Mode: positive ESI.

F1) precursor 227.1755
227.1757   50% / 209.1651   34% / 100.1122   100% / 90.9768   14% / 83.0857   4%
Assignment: Ion formula C12H23N2O2+; adduct and structure open. RT 638 s.
Assigned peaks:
83.0857 C6H11+
100.1122 C6H14N+
209.1651 C12H21N2O+ (loss of H2O)
227.1757 precursor

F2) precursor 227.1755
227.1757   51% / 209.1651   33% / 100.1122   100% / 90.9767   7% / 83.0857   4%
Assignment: Ion formula C12H23N2O2+; adduct and structure open. RT 624 s.
Assigned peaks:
83.0857 C6H11+
100.1122 C6H14N+
209.1651 C12H21N2O+ (loss of H2O)
227.1757 precursor

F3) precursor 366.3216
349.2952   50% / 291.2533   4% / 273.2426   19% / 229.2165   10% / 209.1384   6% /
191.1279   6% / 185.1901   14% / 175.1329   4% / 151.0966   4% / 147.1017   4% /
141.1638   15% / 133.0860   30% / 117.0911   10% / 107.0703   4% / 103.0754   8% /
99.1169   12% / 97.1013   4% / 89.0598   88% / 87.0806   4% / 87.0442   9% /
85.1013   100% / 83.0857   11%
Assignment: Ion C19H44NO5+, likely [M+NH4]+ of C19H40O5; structure open. RT 640 s.
Assigned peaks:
83.0857 C6H11+
85.1013 C6H13+
87.0442 C4H7O2+
97.1013 C7H13+
99.1169 C7H15+
103.0754 C5H11O2+
117.0911 C6H13O2+
141.1638 C10H21+
147.1017 C7H15O3+
175.1329 C9H19O3+
185.1901 C12H25O+
191.1279 C9H19O4+
209.1384 C9H21O5+
273.2426 C16H33O3+ (loss of C3H11NO2)
291.2533 C16H35O4+ (loss of C3H9NO)
349.2952 C19H41O5+ (loss of NH3)

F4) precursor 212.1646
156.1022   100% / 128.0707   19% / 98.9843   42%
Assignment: Ion C12H22NO2+, likely [M+H]+ of C12H21NO2; structure open. RT 615 s.
Assigned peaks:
128.0707 C6H10NO2+ (loss of C6H12)
156.1022 C8H14NO2+ (loss of C4H8)

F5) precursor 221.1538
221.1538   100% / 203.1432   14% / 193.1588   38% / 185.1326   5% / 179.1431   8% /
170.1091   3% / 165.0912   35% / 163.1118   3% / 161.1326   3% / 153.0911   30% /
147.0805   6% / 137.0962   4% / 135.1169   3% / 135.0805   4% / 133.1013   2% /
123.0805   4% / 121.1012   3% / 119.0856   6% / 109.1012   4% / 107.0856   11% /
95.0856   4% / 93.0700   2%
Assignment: Ion formula C14H21O2+; adduct and structure open. RT 634 s.
Assigned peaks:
93.0700 C7H9+
95.0856 C7H11+
107.0856 C8H11+
109.1012 C8H13+
119.0856 C9H11+
121.1012 C9H13+
123.0805 C8H11O+ (loss of C6H10O)
133.1013 C10H13+ (loss of C4H8O2)
135.0805 C9H11O+ (loss of C5H10O)
135.1169 C10H15+ (loss of C4H6O2)
137.0962 C9H13O+ (loss of C5H8O)
147.0805 C10H11O+ (loss of C4H10O)
153.0911 C9H13O2+ (loss of C5H8)
161.1326 C12H17+ (loss of C2H4O2)
163.1118 C11H15O+ (loss of C3H6O)
165.0912 C10H13O2+ (loss of C4H8)
179.1431 C12H19O+ (loss of C2H2O)
185.1326 C14H17+ (loss of 2 H2O)
193.1588 C13H21O+ (loss of CO)
203.1432 C14H19O+ (loss of H2O)
221.1538 precursor

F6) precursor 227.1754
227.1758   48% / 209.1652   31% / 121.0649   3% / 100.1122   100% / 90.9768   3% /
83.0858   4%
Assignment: Ion formula C12H23N2O2+; adduct and structure open. RT 651 s.
Assigned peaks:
100.1122 C6H14N+
209.1652 C12H21N2O+ (loss of H2O)
227.1758 precursor

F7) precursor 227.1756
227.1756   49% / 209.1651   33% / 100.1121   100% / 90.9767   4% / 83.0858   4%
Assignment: Ion formula C12H23N2O2+; adduct and structure open. RT 618 s.
Assigned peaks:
83.0858 C6H11+
100.1121 C6H14N+
209.1651 C12H21N2O+ (loss of H2O)
227.1756 precursor

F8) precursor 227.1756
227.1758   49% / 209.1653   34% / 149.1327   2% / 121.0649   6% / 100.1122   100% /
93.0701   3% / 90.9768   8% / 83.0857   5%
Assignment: Ion formula C12H23N2O2+; adduct and structure open. RT 630 s.
Assigned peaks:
83.0857 C6H11+
100.1122 C6H14N+
121.0649 C8H9O+
209.1653 C12H21N2O+ (loss of H2O)
227.1758 precursor

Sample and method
Source given for the study: environmental samples
Instrument: Q Exactive
Material: reef water dissolved organic matter
Setting: coral reef
Dataset: Moorea2021 Diel PearlJam Recharge
Keywords: Coral reefs, DOM
Repository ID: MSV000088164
